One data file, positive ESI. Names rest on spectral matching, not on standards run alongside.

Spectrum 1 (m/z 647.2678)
361.2092 ... 5 / 376.6709 ... 4 / 377.1681 ... 5 / 465.2260 ... 6 (C28H33O6+ (C6H9ClF2N2 lost)) / 481.2577 ... 9 / 483.2331 ... 4 (C29H33F2O4+ (C5H9ClN2O2 lost)) / 497.2475 ... 16 / 525.2514 ... 17 /
526.2440 ... 8 / 543.2549 ... 14 / 544.2584 ... 4 / 585.2618 ... 5 / 601.2639 ... 5 (C33H40ClF2N2O4+ (CH2O2 lost)) / 629.2576 ... 12 (C34H40ClF2N2O5+ (H2O lost)) / 630.2529 ... 5 / 644.3405 ... 6 /
645.3379 ... 4 / 647.2667 ... 100 (precursor)
What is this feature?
Ion C34H42ClF2N2O6+; neutral C34H41ClF2N2O6, RDBE 14; structure open. It comes off at 213 s.

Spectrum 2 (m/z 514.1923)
185.1147 ... 7 / 191.0571 ... 10 / 206.0808 ... 100 (C11H12NO3+) / 207.0841 ... 12 / 218.0805 ... 5 (C12H12NO3+) / 247.1324 ... 10 (C15H19O3+) / 368.1350 ... 12
Annotation?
Likely formula C23H31NO12 ([M+H]+, ion C23H32NO12+). It comes off at 145 s.
Chance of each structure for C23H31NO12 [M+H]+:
  COc1cc(=O)n(C)c2c(OC3OC(COC4OC(C)C(O)C(O)C4O)C(O)C(O)C3O)cccc12 (in silico): 0.14
  other: 0.86

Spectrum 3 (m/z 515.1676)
269.0787 ... 100 (C16H13O4+) / 270.0818 ... 16 / 287.0893 ... 18 (C16H15O5+) / 288.0937 ... 4
Annotation?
Composition C28H28NaO8+; not identified further. It comes off at 186 s.

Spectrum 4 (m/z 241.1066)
149.0593 ... 4 (C9H9O2+ (C3H8O3 lost)) / 165.0536 ... 16 (C9H9O3+ (C3H8O2 lost)) / 177.0539 ... 7 (C10H9O3+ (C2H8O2 lost)) / 179.0700 ... 5 (C10H11O3+ (C2H6O2 lost)) / 180.0761 ... 4 / 183.0645 ... 9 (C9H11O4+ (C3H6O lost)) / 184.0734 ... 9 / 189.0560 ... 4 /
192.0772 ... 6 (C11H12O3+•) / 193.0486 ... 15 (C10H9O4+ (C2H8O lost)) / 195.1025 ... 7 / 208.0719 ... 13 (C11H12O4+•) / 211.0587 ... 20 (C10H11O5+ (C2H6 lost)) / 212.0640 ... 4 / 223.0955 ... 44 (C12H15O4+ (H2O lost)) / 224.1029 ... 6 (C12H16O4+•) /
226.0840 ... 11 / 241.1064 ... 100 (precursor)
Best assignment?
Likely formula C12H16O5 ([M+H]+, ion C12H17O5+). It comes off at 224 s.
Chance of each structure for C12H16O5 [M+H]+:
  2',3',4',6'-Tetramethoxyacetophenone, COc1cc(OC)c(C(C)=O)c(OC)c1OC: 0.17
  other: 0.83

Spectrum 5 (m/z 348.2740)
93.0687 ... 2 (C7H9+) / 95.0876 ... 2 / 116.0691 ... 3 (C5H10NO2+) / 117.0718 ... 2 / 119.0838 ... 2 / 133.1015 ... 3 (C10H13+) / 145.1001 ... 2 (C11H13+) / 147.1150 ... 2 /
149.1315 ... 2 (C11H17+ (C7H21NO5 lost)) / 259.0376 ... 2 / 276.2296 ... 4 / 294.2430 ... 3 / 296.1096 ... 2 / 312.2552 ... 4 / 328.2550 ... 2 / 330.2636 ... 19 (C18H36NO4+ (H2O lost)) /
346.2587 ... 5 / 348.2737 ... 100 (precursor)
What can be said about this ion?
Composition C18H38NO5+; not identified further. It comes off at 151 s.

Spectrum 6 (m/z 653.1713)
85.0268 ... 3 / 103.0383 ... 4 / 127.0387 ... 9 (C6H7O3+) / 145.0496 ... 8 (C6H9O4+) / 207.0657 ... 5 / 317.0263 ... 3 / 332.0517 ... 21 (C16H12O8+•) / 333.0559 ... 3 /
347.0759 ... 100 (C17H15O8+) / 348.0796 ... 19 / 349.0833 ... 4
Best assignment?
Composition C29H33O17+; not identified further. It comes off at 182 s.

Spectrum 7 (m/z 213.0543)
84.9590 ... 3 / 107.0808 ... 1 / 125.9199 ... 1 / 127.0503 ... 1 / 128.0621 ... 8 (C10H8+•) / 129.0689 ... 8 (C10H9+ (C3O3 lost)) / 142.0630 ... 1 / 157.0631 ... 4 /
169.0634 ... 3 (C12H9O+ (CO2 lost)) / 178.0378 ... 2 / 184.0532 ... 1 / 185.0591 ... 44 (C12H9O2+ (CO lost)) / 186.0603 ... 6 / 192.0660 ... 2 / 195.0972 ... 2 / 201.0438 ... 2 /
202.0453 ... 2 / 213.0543 ... 100 (precursor)
Annotation?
Composition C13H9O3+; not identified further. May be an in-source fragment. It comes off at 189 s.

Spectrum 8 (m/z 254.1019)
148.0515 ... 3 / 149.0595 ... 4 / 176.0457 ... 5 / 178.0611 ... 3 / 191.0300 ... 4 / 193.0500 ... 7 / 207.0269 ... 12 / 222.0542 ... 7 /
237.0749 ... 100 (C12H13O5+ (NH3 lost)) / 238.0793 ... 14
Identity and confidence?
Likely formula C12H12O5 ([M+NH4]+, ion C12H16NO5+). It comes off at 195 s.

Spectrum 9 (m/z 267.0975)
91.0522 ... 4 / 116.0493 ... 3 / 130.0484 ... 11 (C5H8NO3+ (C7H7NO2 lost)) / 131.0542 ... 3 / 134.0598 ... 100 (C8H8NO+ (C4H7NO4 lost)) / 135.0619 ... 10 / 148.0620 ... 5 / 202.0876 ... 4 /
267.0968 ... 11 (precursor)
Which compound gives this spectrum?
Likely formula C12H14N2O5 ([M+H]+, ion C12H15N2O5+). It comes off at 106 s.
Chance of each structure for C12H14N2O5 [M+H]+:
  CNc1ccccc1C(=O)NC(CC(=O)O)C(=O)O (in silico): 0.21
  other: 0.79

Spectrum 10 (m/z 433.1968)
121.0640 ... 7 (C8H9O+) / 122.0590 ... 6 (C7H8NO+) / 134.0593 ... 100 (C8H8NO+) / 135.0621 ... 7 / 138.0917 ... 3 / 152.0699 ... 4 / 296.1121 ... 22 (C14H18NO6+ (C8H11NO lost)) / 433.1967 ... 35 (precursor)
Best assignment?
Likely formula C22H28N2O7 ([M+H]+, ion C22H29N2O7+). It comes off at 152 s.
Chance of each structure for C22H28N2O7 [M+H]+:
  CNc1ccccc1C(=O)OCC1OC(Oc2ccc(CCN)cc2)C(O)C(O)C1O (in silico): 0.19
  other: 0.81

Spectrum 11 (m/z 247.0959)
131.0482 ... 1 (C9H7O+ (C5H8O3 lost)) / 147.0432 ... 2 (C9H7O2+ (C5H8O2 lost)) / 148.0495 ... 1 / 155.0839 ... 1 (C12H11+ (C2H4O4 lost)) / 173.0951 ... 1 (C12H13O+ (C2H2O3 lost)) / 175.0384 ... 21 (C10H7O3+ (C4H8O lost)) / 176.0448 ... 8 / 177.0500 ... 1 /
185.0592 ... 1 (C12H9O2+ (C2H6O2 lost)) / 189.0540 ... 1 (C11H9O3+ from *C1Cc2cc3ccc(=O)oc3cc2O1) / 201.0892 ... 1 (C13H13O2+ (CH2O2 lost)) / 211.0746 ... 1 (C14H11O2+ (2 H2O lost)) / 213.0545 ... 4 (C13H9O3+ (CH6O lost)) / 214.0602 ... 3 / 229.0855 ... 17 (C14H13O3+ (H2O lost)) / 230.0888 ... 3 /
247.0965 ... 100 (precursor)
Annotation?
Marmesin, C14H14O4, [M+H]+, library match (level 2). SMILES CC(C)(O)C1Cc2cc3ccc(=O)oc3cc2O1. It comes off at 185 s.

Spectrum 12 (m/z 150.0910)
85.0255 ... 1 / 91.0519 ... 6 / 93.0339 ... 1 / 111.0301 ... 1 / 111.1082 ... 1 / 117.0575 ... 1 / 118.0395 ... 2 / 118.0650 ... 27 (C8H8N+ (CH4O lost)) /
119.0705 ... 4 / 121.0647 ... 19 (C8H9O+ (CH3N lost)) / 123.0796 ... 2 (C8H11O+ (HCN lost)) / 133.0660 ... 3 / 135.0675 ... 12 (C8H9NO+•) / 136.0689 ... 1 / 150.0911 ... 100 (precursor)
What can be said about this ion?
Composition C9H12NO+; not identified further. It comes off at 192 s.

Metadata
Source: Citrus sinensis
MS platform: maXis 4G
Preparation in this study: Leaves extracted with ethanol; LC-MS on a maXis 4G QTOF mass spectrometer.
Material: leaf
Method: maXis 4G LC-MS
Extract: ethanol
Project: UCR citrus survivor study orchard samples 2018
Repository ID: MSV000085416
